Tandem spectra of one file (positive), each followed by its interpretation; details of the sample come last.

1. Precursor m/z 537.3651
[100.1121, 999] <C6H14N+>,[212.1282, 741] <C11H18NO3+>,[184.1333, 408] <C10H18NO2+>,[182.1177, 391] <C10H16NO2+>,[537.3651, 328] <C28H49N4O6+ (precursor)>,[452.3118, 281] <C24H42N3O5+ (loss of C4H7NO)>,[70.0652, 196] <C4H8N+>,[325.2122, 101] <C17H29N2O4+>,
[58.0655, 61] <C3H8N+>,[410.2648, 56] <C21H36N3O5+>,[213.1313, 48],[382.2701, 46] <C20H36N3O4+>,[297.2172, 44] <C16H29N2O3+>,[453.3149, 42],[101.1155, 34],[269.1861, 33],
[185.1367, 23],[356.2545, 23]
Likely formula C28H48N4O6 ([M+H]+, ion C28H49N4O6+). Class: Peptidomimetics. It comes off at 4.6 min.

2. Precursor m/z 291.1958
[273.1852, 999] <C18H25O2+ (loss of H2O)>,[95.0856, 565] <C7H11+>,[255.1746, 543] <C18H23O+ (loss of 2 H2O)>,[233.1538, 497] <C15H21O2+ (loss of C3H6O)>,[291.1957, 494] <C18H27O3+ (precursor)>,[119.0856, 469] <C9H11+>,[81.0700, 455] <C6H9+>,[237.1639, 438] <C18H21+ (loss of 3 H2O)>,
[165.0548, 412] <C9H9O3+>,[159.1170, 411] <C12H15+>,[131.0857, 398] <C10H11+>,[145.1013, 393] <C11H13+>,[123.0805, 378] <C8H11O+>,[171.1169, 270] <C13H15+>,[197.1327, 269] <C15H17+ (loss of C3H10O3)>,[215.1432, 265] <C15H19O+ (loss of C3H8O2)>,
[105.0700, 261] <C8H9+>,[157.1012, 259] <C12H13+>
The ion is C18H27O3+. It comes off at 4.5 min.
Candidates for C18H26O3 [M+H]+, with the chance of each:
  CCC1OC2C3CC1C2C=CCC=CCCCCC(=O)O3, p=7%
  Ecklonialactone A, CCC1OC(=O)CCCCC=CCC=CC2C1CC1OC12, p=4%
  CCC1OC2CC3OC(=O)CCCCC=CCC=CC2C31, p=4%
  other, p=85%

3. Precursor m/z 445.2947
[409.2736, 999] <C27H37O3+ (loss of 2 H2O)>,[445.2953, 403] <C27H41O5+ (precursor)>,[427.2843, 269] <C27H39O4+ (loss of H2O)>,[313.2162, 241] <C21H29O2+>,[410.2771, 183],[391.2630, 166] <C27H35O2+ (loss of 3 H2O)>,[219.1744, 66] <C15H23O+>,[203.1432, 66] <C14H19O+>,
[341.2111, 61] <C22H29O3+>,[123.0805, 61] <C8H11O+>,[428.2879, 52],[295.2057, 36],[145.1012, 36],[121.0648, 35],[229.1586, 33],[314.2195, 32],
[381.2788, 32],[367.2626, 31]
The ion is C27H41O5+. It comes off at 4.5 min.

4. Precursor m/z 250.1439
[165.0548, 999] <C9H9O3+ (loss of C5H11N)>,[136.0759, 442] <C8H10NO+>,[69.0700, 281] <C5H9+>,[123.0442, 266] <C7H7O2+>,[147.0442, 177] <C9H7O2+>,[233.1174, 131] <C14H17O3+ (loss of NH3)>,[119.0493, 116] <C8H7O+>,[182.0814, 93] <C9H12NO3+ (loss of C5H8)>,
[250.1440, 85] <C14H20NO3+ (precursor)>,[191.1069, 85] <C12H15O2+ (loss of C2H5NO)>,[204.1385, 78] <C13H18NO+ (loss of CH2O2)>,[166.0582, 53],[194.0814, 36],[121.0649, 21],[95.0856, 21]
The ion is C14H20NO3+. Class: Carboxylic acids and derivatives. It comes off at 4.5 min.

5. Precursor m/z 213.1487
[81.0700, 999] <C6H9+>,[149.1326, 792] <C11H17+ (loss of CH2O2 + H2O)>,[67.0544, 722] <C5H7+>,[93.0700, 683] <C7H9+>,[172.0969, 373],[159.1169, 367] <C12H15+ (loss of 3 H2O)>,[107.0856, 361] <C8H11+>,[95.0856, 346] <C7H11+>,
[135.1169, 302] <C10H15+ (loss of C2H6O3)>,[121.1012, 261],[83.0856, 259] <C6H11+>,[195.1382, 247] <C12H19O2+ (loss of H2O)>,[133.1013, 240],[69.0700, 226] <C5H9+>,[79.0543, 217] <C6H7+>,[97.0649, 196] <C6H9O+>,
[177.1275, 183] <C12H17O+ (loss of 2 H2O)>,[111.0805, 149] <C7H11O+>
The ion is C12H21O3+. It comes off at 4.6 min.

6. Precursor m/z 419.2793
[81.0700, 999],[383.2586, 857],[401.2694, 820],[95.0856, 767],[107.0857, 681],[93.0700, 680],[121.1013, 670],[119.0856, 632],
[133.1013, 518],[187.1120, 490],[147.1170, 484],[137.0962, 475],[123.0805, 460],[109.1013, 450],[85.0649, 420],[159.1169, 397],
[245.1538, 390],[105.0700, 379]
Not annotated. It comes off at 4.5 min.

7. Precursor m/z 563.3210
[383.2581, 999] <C25H35O3+>,[401.2686, 644] <C25H37O4+>,[365.2473, 218] <C25H33O2+>,[147.1169, 149] <C11H15+>,[384.2614, 141],[107.0856, 130] <C8H11+>,[135.1169, 110] <C10H15+>,[121.1012, 104],
[95.0856, 102] <C7H11+>,[81.0700, 91] <C6H9+>,[159.1169, 91] <C12H15+>,[133.1013, 88],[109.1013, 87] <C8H13+>,[93.0700, 87] <C7H9+>,[402.2718, 82],[119.0857, 71] <C9H11+>,
[145.1012, 69] <C11H13+>,[161.1325, 67] <C12H17+>
Likely formula C31H46O9 ([M+H]+, ion C31H47O9+). It comes off at 4.4 min.

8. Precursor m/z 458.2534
[192.0655, 999] <C10H10NO3+>,[145.1013, 829] <C11H13+>,[174.0551, 803] <C10H8NO2+>,[203.1433, 618] <C14H19O+>,[146.0601, 614] <C9H8NO+>,[458.2546, 563] <C26H36NO6+ (precursor)>,[163.1118, 458] <C11H15O+>,[185.1326, 412] <C14H17+>,
[159.1169, 389] <C12H15+>,[161.1326, 385] <C12H17+>,[105.0700, 323] <C8H9+>,[81.0700, 277] <C6H9+>,[85.0649, 261] <C5H9O+>,[221.1535, 260] <C14H21O2+>,[119.0856, 241] <C9H11+>,[95.0856, 241] <C7H11+>,
[161.0961, 230] <C11H13O+>,[107.0856, 221] <C8H11+>
The ion is C26H36NO6+. It comes off at 4.6 min.

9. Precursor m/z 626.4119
[100.1122, 999] <C6H14N+>,[452.3122, 583] <C24H42N3O5+>,[212.1283, 568] <C11H18NO3+>,[184.1334, 276] <C10H18NO2+>,[70.0652, 93] <C4H8N+>,[453.3154, 86],[537.3656, 72] <C28H49N4O6+ (loss of C3H7NO2)>,[325.2130, 45] <C17H29N2O4+>,
[213.1315, 37],[101.1154, 32],[434.2064, 28],[297.2171, 26],[224.1645, 25],[182.1178, 24]
Likely formula C31H55N5O8 ([M+H]+, ion C31H56N5O8+). It comes off at 4.6 min.

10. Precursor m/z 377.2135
[207.0990, 999] <C8H11N6O+>,[177.0884, 955] <C7H9N6+>,[163.0728, 400] <C6H7N6+>,[283.1515, 291] <C11H19N6O3+ (loss of C3H10O3)>,[269.1358, 192],[239.1253, 137],[208.1022, 58],[178.0925, 54],
[253.1410, 53],[301.1621, 46] <C11H21N6O4+ (loss of C3H8O2)>,[284.1547, 24]
C14H28N6O6, [M+H]+, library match (level 2). SMILES COCN(COC)c1nc(N(CO)COC)nc(N(COC)COC)n1. It comes off at 4.5 min.

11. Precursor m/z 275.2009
[275.2007, 999] <C18H27O2+ (precursor)>,[147.1169, 182] <C11H15+>,[133.1013, 168],[105.0700, 138] <C8H9+>,[95.0856, 134] <C7H11+>,[119.0856, 118] <C9H11+>,[257.1906, 112] <C18H25O+ (loss of H2O)>,[121.1013, 102],
[145.1013, 99] <C11H13+>,[81.0700, 98] <C6H9+>,[107.0856, 85] <C8H11+>,[161.1325, 80] <C12H17+>,[93.0700, 79] <C7H9+>,[149.0963, 76] <C10H13O+>,[131.0857, 75] <C10H11+>,[91.0542, 70] <C7H7+>,
[159.1170, 65] <C12H15+>,[109.1013, 63] <C8H13+>
The ion is C18H27O2+. Class: Fatty Acyls. It comes off at 4.4 min.

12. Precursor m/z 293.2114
[121.0285, 999] <C7H5O2+>,[275.2007, 651] <C18H27O2+ (loss of H2O)>,[293.2106, 460] <C18H29O3+ (precursor)>,[257.0810, 245],[81.0700, 241] <C6H9+>,[95.0856, 219] <C7H11+>,[107.0856, 196] <C8H11+>,[133.1013, 180],
[93.0699, 171] <C7H9+>,[121.1012, 166],[119.0856, 163] <C9H11+>,[105.0700, 157] <C8H9+>,[257.1902, 150] <C18H25O+ (loss of 2 H2O)>,[145.1013, 146] <C11H13+>,[131.0856, 137] <C10H11+>,[147.1169, 136] <C11H15+>,
[67.0544, 129] <C5H7+>,[149.0961, 126] <C10H13O+>
The ion is C18H29O3+. It comes off at 4.5 min.

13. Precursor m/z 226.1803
[226.1804, 999] <C13H24NO2+ (precursor)>,[180.1748, 526] <C12H22N+ (loss of CH2O2)>,[163.1482, 256] <C12H19+ (loss of CH5NO2)>,[81.0700, 192] <C6H9+>,[83.0856, 183] <C6H11+>,[95.0856, 161] <C7H11+>,[107.0856, 128] <C8H11+>,[121.1013, 119],
[97.1013, 115] <C7H13+>,[198.1854, 102] <C12H24NO+ (loss of CO)>,[181.1588, 99] <C12H21O+ (loss of CH3NO)>,[93.0700, 77] <C7H9+>,[69.0700, 74] <C5H9+>,[67.0544, 72] <C5H7+>,[173.1327, 72] <C13H17+ (loss of 2 H2O + NH3)>,[208.1694, 70] <C13H22NO+ (loss of H2O)>,
[124.1122, 57] <C8H14N+>,[111.0805, 56] <C7H11O+>
The ion is C13H24NO2+. It comes off at 4.5 min.

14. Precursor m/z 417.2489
[134.0965, 999] <C9H12N+>,[143.0816, 562] <C6H11N2O2+>,[58.0655, 337] <C3H8N+>,[304.1656, 311] <C16H22N3O3+>,[238.1552, 196] <C12H20N3O2+>,[115.0867, 179] <C5H11N2O+>,[417.2500, 156] <C22H33N4O4+ (precursor)>,[219.1130, 146] <C12H15N2O2+>,
[329.1860, 62] <C19H25N2O3+ (loss of C3H8N2O)>,[135.1001, 55],[171.1492, 54] <C9H19N2O+>,[256.1643, 53],[313.1739, 51],[314.1858, 49] <C18H24N3O2+>,[210.1603, 45] <C11H20N3O+>,[199.1445, 44] <C10H19N2O2+>,
[162.0913, 44] <C10H12NO+>,[180.1020, 31]
Likely formula C22H32N4O4 ([M+H]+, ion C22H33N4O4+). Class: Carboxylic acids and derivatives. It comes off at 4.6 min.
Candidates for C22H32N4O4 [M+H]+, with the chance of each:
  CC(C)CC1N=C(O)C(C)N(C)C(=O)CN=C(O)C(Cc2ccccc2)N(C)C1=O, p=14%
  CC(C)CC1NC(=O)C(Cc2ccccc2)N(C)C(=O)CNC(=O)C(C)N(C)C1=O (in silico), p=3%
  other, p=83%

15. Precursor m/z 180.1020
[134.0965, 999] <C9H12N+ (loss of CH2O2)>,[120.0445, 544] <C7H6NO+ (loss of C3H8O)>,[180.1020, 324] <C10H14NO2+ (precursor)>,[138.0550, 90] <C7H8NO2+ (loss of C3H6)>,[121.0648, 71] <C8H9O+ (loss of C2H5NO)>,[135.1001, 64],[163.0753, 64] <C10H11O2+ (loss of NH3)>,[93.0700, 60] <C7H9+ (loss of C3H5NO2)>,
[135.0807, 60] <C9H11O+ (loss of CH3NO)>,[121.1012, 59],[162.0547, 56],[117.0700, 51] <C9H9+ (loss of CH5NO2)>,[107.0856, 48] <C8H11+ (loss of C2H3NO2)>,[152.1070, 46] <C9H14NO+ (loss of CO)>,[123.0441, 44] <C7H7O2+ (loss of C3H7N)>,[133.0650, 42] <C9H9O+ (loss of CH5NO)>,
[121.0479, 39],[56.9651, 34]
The ion is C10H14NO2+. It comes off at 4.4 min.

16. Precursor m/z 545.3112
[383.2583, 999] <C25H35O3+>,[365.2475, 340] <C25H33O2+>,[545.3091, 188] <C31H45O8+ (precursor)>,[384.2615, 154],[85.0285, 102] <C4H5O2+>,[201.1640, 83] <C15H21+>,[107.0856, 81] <C8H11+>,[95.0856, 80] <C7H11+>,
[335.2369, 80] <C24H31O+>,[199.1484, 78] <C15H19+>,[213.1639, 77] <C16H21+>,[147.1170, 74] <C11H15+>,[347.2370, 73] <C25H31O+>,[159.1170, 72] <C12H15+>,[161.1326, 68] <C12H17+>,[145.1013, 65] <C11H13+>,
[119.0856, 61] <C9H11+>,[121.1014, 60]
The ion is C31H45O8+. It comes off at 4.5 min.

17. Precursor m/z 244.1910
[226.1803, 999] <C13H24NO2+ (loss of H2O)>,[180.1749, 195] <C12H22N+ (loss of CH2O2 + H2O)>,[163.1483, 117] <C12H19+ (loss of CH7NO3)>,[81.0700, 65] <C6H9+>,[227.1838, 62],[83.0856, 59] <C6H11+>,[95.0856, 56] <C7H11+>,[181.1590, 52] <C12H21O+ (loss of CH5NO2)>,
[198.1855, 52] <C12H24NO+ (loss of CH2O2)>,[107.0856, 43] <C8H11+>,[97.1013, 42] <C7H13+>,[121.1013, 37],[173.1328, 37],[208.1696, 34],[203.1432, 33],[67.0544, 24],
[226.0691, 21],[69.0701, 21]
Likely formula C13H25NO3 ([M+H]+, ion C13H26NO3+). It comes off at 4.5 min.
Candidates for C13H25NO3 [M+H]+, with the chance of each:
  13-amino-13-oxotridecanoic acid, NC(=O)CCCCCCCCCCCC(=O)O (in silico), p=21%
  other, p=79%

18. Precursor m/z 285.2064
[107.0856, 999] <C8H11+>,[203.1797, 876] <C15H23+ (loss of CH6O4)>,[99.0806, 684] <C6H11O+>,[178.0925, 634],[71.0857, 469] <C5H11+>,[177.0885, 431],[133.1014, 340],[249.1852, 319] <C16H25O2+ (loss of 2 H2O)>,
[141.1275, 296] <C9H17O+>,[95.0856, 294] <C7H11+>,[119.0856, 293] <C9H11+>,[221.1900, 260] <C15H25O+ (loss of CH2O2 + H2O)>,[267.1961, 215] <C16H27O3+ (loss of H2O)>,[91.0543, 209] <C7H7+>,[127.1119, 202] <C8H15O+>,[81.0700, 200] <C6H9+>,
[79.0543, 156] <C6H7+>,[105.0700, 151] <C8H9+>
Likely formula C16H28O4 ([M+H]+, ion C16H29O4+). It comes off at 4.4 min.

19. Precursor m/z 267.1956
[249.1852, 999] <C16H25O2+ (loss of H2O)>,[231.1745, 581] <C16H23O+ (loss of 2 H2O)>,[99.0806, 362] <C6H11O+>,[133.1013, 348],[71.0857, 269] <C5H11+>,[203.1797, 242] <C15H23+ (loss of CH2O2 + H2O)>,[81.0700, 217] <C6H9+>,[189.1639, 212],
[135.0806, 205] <C9H11O+>,[93.0700, 193] <C7H9+>,[117.0700, 183] <C9H9+>,[107.0856, 172] <C8H11+>,[95.0856, 168] <C7H11+>,[119.0857, 165] <C9H11+>,[109.1013, 155] <C8H13+>,[67.0544, 150] <C5H7+>,
[121.1013, 127],[135.1169, 125] <C10H15+>
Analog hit: FA 18:2;O | [M+H]+ | delta -30.0470 | -C2H6. 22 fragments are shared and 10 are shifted. Ion C16H27O3+, neutral C16H26O3. Treat the relationship as a lead only. It comes off at 4.6 min.

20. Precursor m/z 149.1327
[149.1326, 999] <C11H17+ (precursor)>,[93.0700, 347] <C7H9+ (loss of C4H8)>,[81.0700, 344] <C6H9+ (loss of C5H8)>,[107.0856, 334] <C8H11+ (loss of C3H6)>,[105.0337, 156],[67.0544, 150] <C5H7+ (loss of C6H10)>,[121.1013, 149],[79.0543, 116] <C6H7+ (loss of C5H10)>,
[132.0446, 97],[69.0700, 51] <C5H9+ (loss of C6H8)>,[121.0649, 43],[95.0856, 40] <C7H11+ (loss of C4H6)>,[103.0543, 37],[91.0543, 30] <C7H7+ (loss of C4H10)>,[83.0856, 27] <C6H11+ (loss of C5H6)>,[131.0492, 23],
[55.0546, 21] <C4H7+ (loss of C7H10)>,[107.0493, 21]
The ion is C11H17+. It comes off at 4.6 min.

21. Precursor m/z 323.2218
[121.0285, 999] <C7H5O2+>,[287.2010, 608] <C19H27O2+ (loss of 2 H2O)>,[305.2115, 592] <C19H29O3+ (loss of H2O)>,[81.0700, 539] <C6H9+>,[93.0700, 514] <C7H9+>,[95.0856, 487] <C7H11+>,[133.1013, 479],[109.0649, 472] <C7H9O+>,
[107.0856, 466] <C8H11+>,[145.1013, 454] <C11H13+>,[119.0856, 450] <C9H11+>,[131.0856, 444] <C10H11+>,[149.0962, 425] <C10H13O+>,[287.0818, 390],[105.0700, 380] <C8H9+>,[121.1012, 378],
[159.1169, 370] <C12H15+>,[137.0599, 363] <C8H9O2+>
Likely formula C19H30O4 ([M+H]+, ion C19H31O4+). It comes off at 4.6 min.

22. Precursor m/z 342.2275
[289.1803, 999] <C18H25O3+ (loss of 2 H2O + NH3)>,[197.1289, 721],[271.1696, 619] <C18H23O2+ (loss of H9NO3)>,[81.0700, 384] <C6H9+>,[93.0700, 359] <C7H9+>,[133.1014, 337],[95.0856, 322] <C7H11+>,[225.1623, 291],
[314.1793, 291],[253.1589, 275] <C18H21O+ (loss of H11NO4)>,[147.1170, 270] <C11H15+>,[191.1069, 267],[265.1805, 266] <C16H25O3+ (loss of C2H7NO2)>,[119.0857, 255] <C9H11+>,[121.1013, 254],[107.0857, 249] <C8H11+>,
[307.1905, 240] <C18H27O4+ (loss of H2O + NH3)>,[268.1737, 240]
The ion is C18H32NO5+. It comes off at 4.4 min.

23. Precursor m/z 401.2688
[401.2694, 999] <C25H37O4+ (precursor)>,[135.1170, 917] <C10H15+>,[107.0857, 787] <C8H11+>,[383.2583, 762] <C25H35O3+ (loss of H2O)>,[95.0857, 746] <C7H11+>,[81.0700, 636] <C6H9+>,[93.0700, 607] <C7H9+>,[121.1013, 581],
[213.1641, 555] <C16H21+>,[159.1170, 553] <C12H15+>,[133.1013, 523],[119.0857, 520] <C9H11+>,[187.1120, 500] <C13H15O+>,[365.2477, 459] <C25H33O2+ (loss of 2 H2O)>,[105.0700, 454] <C8H9+>,[145.1014, 444] <C11H13+>,
[109.1013, 438] <C8H13+>,[161.1326, 433] <C12H17+>
The ion is C25H37O4+. It comes off at 4.5 min.

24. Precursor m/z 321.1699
[321.1697, 999] <C18H25O5+ (precursor)>,[163.1118, 670] <C11H15O+>,[303.1593, 635] <C18H23O4+ (loss of H2O)>,[285.1489, 519] <C18H21O3+ (loss of 2 H2O)>,[181.1224, 390] <C11H17O2+>,[267.1383, 377] <C18H19O2+ (loss of 3 H2O)>,[303.0771, 333],[123.0441, 316] <C7H7O2+>,
[121.1013, 245],[145.1013, 225] <C11H13+>,[257.1538, 224] <C17H21O2+ (loss of CH2O2 + H2O)>,[161.0962, 192] <C11H13O+>,[141.0548, 185] <C7H9O3+>,[95.0492, 166] <C6H7O+>,[239.1433, 157] <C17H19O+ (loss of CH6O4)>,[175.1120, 144] <C12H15O+>,
[225.1277, 118] <C16H17O+ (loss of C2H8O4)>,[247.0866, 108]
Likely formula C18H24O5 ([M+H]+, ion C18H25O5+). It comes off at 4.5 min.
Candidates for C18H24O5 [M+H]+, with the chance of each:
  CC12CCC3C(CCC4(O)C(O)C(=O)C=CC34O)C1CCC2=O, p=4%
  Tricycloalternarene L, CC(CCC(=O)O)C1=CCC2(C)OC3=C(CC12)C(=O)CCC3O, p=3%
  Tricycloalternarene a, CC(CCC(=O)O)C1=CCC2(C)OC3=C(CC12)C(=O)C(O)CC3, p=3%
  other, p=90%

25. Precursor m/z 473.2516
[473.2511, 999] <C25H38NaO7+ (precursor)>,[191.0681, 140] <C9H12NaO3+>,[429.2615, 98] <C24H38NaO5+ (loss of CO2)>,[206.1280, 56],[220.1071, 46],[192.0755, 38],[455.2361, 33],[275.1259, 21] <C14H20NaO4+>,
[415.2089, 18] <C22H32NaO6+ (loss of C3H6O)>,[411.2548, 17],[413.2311, 17] <C23H34NaO5+ (loss of C2H4O2)>,[95.0856, 16] <C7H11+>,[111.0418, 16] <C4H8NaO2+>,[81.0700, 15] <C6H9+>,[289.1415, 15] <C15H22NaO4+>,[430.2650, 14],
[343.1888, 14] <C19H28NaO4+>,[437.2739, 14]
Likely formula C25H38O7 ([M+Na]+, ion C25H38NaO7+). It comes off at 4.5 min.

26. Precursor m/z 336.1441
[180.1021, 999] <C10H14NO2+>,[134.0965, 928] <C9H12N+>,[134.0450, 425] <C4H8NO4+>,[107.0493, 349] <C7H7O+>,[121.0285, 256] <C7H5O2+>,[128.1071, 179] <C7H14NO+>,[86.0965, 174] <C5H12N+>,[194.0450, 160] <C9H8NO4+>,
[181.1055, 157],[88.0394, 147] <C3H6NO2+>,[135.1001, 119],[116.0343, 64] <C4H6NO3+>,[85.0649, 56] <C5H9O+>,[148.0393, 52] <C8H6NO2+>,[69.0700, 51] <C5H9+>,[216.1022, 40],
[156.1023, 39],[234.1125, 34]
Likely formula C17H21NO6 ([M+H]+, ion C17H22NO6+). Class: Carboxylic acids and derivatives. It comes off at 4.4 min.
Candidates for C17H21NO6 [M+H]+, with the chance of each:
  CC(C)=CCOc1ccc(CC(=O)NC(CC(=O)O)C(=O)O)cc1 (in silico), p=12%
  other, p=88%

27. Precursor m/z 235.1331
[161.1326, 999] <C12H17+ (loss of C2H2O3)>,[235.1326, 897] <C14H19O3+ (precursor)>,[217.1224, 407] <C14H17O2+ (loss of H2O)>,[119.0856, 179] <C9H11+>,[189.1275, 122] <C13H17O+ (loss of CH2O2)>,[105.0700, 122] <C8H9+>,[217.0884, 84],[121.1013, 80],
[133.1013, 77],[162.1359, 76],[93.0700, 75] <C7H9+>,[179.1432, 56] <C12H19O+ (loss of C2O2)>,[81.0700, 49] <C6H9+>,[171.1168, 48] <C13H15+ (loss of CH2O2 + H2O)>,[107.0856, 43] <C8H11+>,[189.0912, 43] <C12H13O2+ (loss of C2H6O)>,
[147.1170, 39],[218.1259, 35]
The ion is C14H19O3+. It comes off at 4.4 min.

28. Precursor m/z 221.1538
[221.1537, 999] <C14H21O2+ (precursor)>,[161.1325, 793] <C12H17+ (loss of C2H4O2)>,[203.1432, 536] <C14H19O+ (loss of H2O)>,[145.1012, 493] <C11H13+ (loss of C3H8O2)>,[119.0856, 390] <C9H11+>,[185.1326, 355] <C14H17+ (loss of 2 H2O)>,[163.1117, 310] <C11H15O+ (loss of C3H6O)>,[175.1482, 261] <C13H19+ (loss of CH2O2)>,
[105.0700, 249] <C8H9+>,[193.1588, 228] <C13H21O+ (loss of CO)>,[93.0699, 203] <C7H9+>,[107.0856, 191] <C8H11+>,[81.0699, 181] <C6H9+>,[159.1169, 175] <C12H15+ (loss of C2H6O2)>,[133.1012, 170],[121.1012, 143],
[95.0855, 142] <C7H11+>,[181.1223, 142] <C11H17O2+ (loss of C3H4)>
The ion is C14H21O2+. It comes off at 4.6 min.

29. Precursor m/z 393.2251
[393.2248, 999] <C20H34NaO6+ (precursor)>,[333.2038, 223] <C18H30NaO4+ (loss of C2H4O2)>,[375.2137, 73] <C20H32NaO5+ (loss of H2O)>,[315.1936, 50] <C18H28NaO3+ (loss of C2H6O3)>,[159.1169, 40] <C12H15+>,[145.1014, 36] <C11H13+>,[177.0886, 33] <C9H14NaO2+>,[173.1327, 32] <C13H17+>,
[207.0990, 32] <C10H16NaO3+>,[161.0962, 31] <C11H13O+>,[334.2069, 30],[203.1432, 24] <C14H19O+>,[219.1379, 23] <C14H19O2+>,[163.1119, 22] <C11H15O+>,[163.0728, 21] <C8H12NaO2+>,[133.1013, 18],
[137.0963, 18] <C9H13O+>,[149.0234, 17] <C8H5O3+>
Likely formula C20H34O6 ([M+Na]+, ion C20H34NaO6+). It comes off at 4.5 min.

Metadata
Organism or sample type: Alternaria
MS platform: Q Exactive
Preparation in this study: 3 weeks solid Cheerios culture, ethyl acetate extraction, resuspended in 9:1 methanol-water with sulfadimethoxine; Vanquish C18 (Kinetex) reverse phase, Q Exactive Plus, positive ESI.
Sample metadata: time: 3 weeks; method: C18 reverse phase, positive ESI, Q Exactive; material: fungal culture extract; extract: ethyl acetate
Dataset: Chemical and Genetic Fungal Diversity
